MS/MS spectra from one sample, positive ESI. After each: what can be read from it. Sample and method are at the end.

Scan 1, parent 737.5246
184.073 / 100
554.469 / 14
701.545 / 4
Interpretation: Not annotated. Retention 1066 s.

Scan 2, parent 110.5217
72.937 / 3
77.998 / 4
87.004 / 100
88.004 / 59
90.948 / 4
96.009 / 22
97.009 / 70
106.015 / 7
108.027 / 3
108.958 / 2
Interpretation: No annotation. Retention 1068 s.

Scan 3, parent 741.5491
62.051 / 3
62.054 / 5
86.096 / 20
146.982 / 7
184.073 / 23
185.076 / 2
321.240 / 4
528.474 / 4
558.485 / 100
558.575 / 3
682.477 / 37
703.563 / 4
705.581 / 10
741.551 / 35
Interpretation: Ion C39H79N2NaO7P+, likely [M+Na]+ of C39H79N2O7P; structure open. Class: Sphingolipids. Retention 1077 s.
Peaks:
  741.551 = C39H79N2NaO7P+ precursor
  682.477 = C36H70NNaO7P+ (C3H9N lost)
  558.485 = C34H65NNaO3+ (C5H14NO4P lost)
  528.474 = C33H63NNaO2+
  146.982 = C2H5NaO4P+
  86.096 = C5H12N+

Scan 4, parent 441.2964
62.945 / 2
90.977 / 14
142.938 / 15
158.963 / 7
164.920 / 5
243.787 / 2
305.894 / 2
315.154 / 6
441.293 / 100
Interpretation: Not annotated. Retention 1080 s.

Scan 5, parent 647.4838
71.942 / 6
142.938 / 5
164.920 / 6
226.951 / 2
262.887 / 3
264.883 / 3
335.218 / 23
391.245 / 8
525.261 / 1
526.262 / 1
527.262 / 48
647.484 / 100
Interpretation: Unknown. Retention 1080 s.

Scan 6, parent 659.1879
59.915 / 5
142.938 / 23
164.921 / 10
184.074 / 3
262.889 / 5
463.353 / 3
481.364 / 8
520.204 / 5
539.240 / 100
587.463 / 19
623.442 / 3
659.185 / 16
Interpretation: No confident match or formula. Retention 1082 s.

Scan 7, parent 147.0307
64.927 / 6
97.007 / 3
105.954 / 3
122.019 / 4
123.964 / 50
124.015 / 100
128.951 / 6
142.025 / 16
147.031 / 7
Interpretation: No confident match or formula. Retention 1084 s.

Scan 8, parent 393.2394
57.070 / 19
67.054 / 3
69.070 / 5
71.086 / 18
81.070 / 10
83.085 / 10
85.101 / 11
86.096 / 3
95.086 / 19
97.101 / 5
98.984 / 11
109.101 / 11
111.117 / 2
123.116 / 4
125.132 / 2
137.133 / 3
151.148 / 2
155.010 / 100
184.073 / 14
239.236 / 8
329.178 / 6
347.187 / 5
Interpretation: The ion is C19H38O6P+. Class: Glycerophospholipids. Retention 1085 s.
Ranked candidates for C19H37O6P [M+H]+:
  CPA(16:0/0:0), CCCCCCCCCCCCCCCC(=O)OCC1COP(=O)(O)O1, p=30%
  not listed, p=70%
Peaks:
  239.236 = C16H31O+ (C3H7O5P lost)
  155.010 = C3H8O5P+
  109.101 = C8H13+
  98.984 = H4O4P+
  97.101 = C7H13+
  95.086 = C7H11+
  85.101 = C6H13+
  83.085 = C6H11+
  81.070 = C6H9+
  71.086 = C5H11+
  69.070 = C5H9+
  57.070 = C4H9+

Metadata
Species: Homo sapiens
Method: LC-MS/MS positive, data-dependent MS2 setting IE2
Material: meconium
Project: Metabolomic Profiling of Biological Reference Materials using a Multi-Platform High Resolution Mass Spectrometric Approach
Keywords: Metabolomics, Biofluid
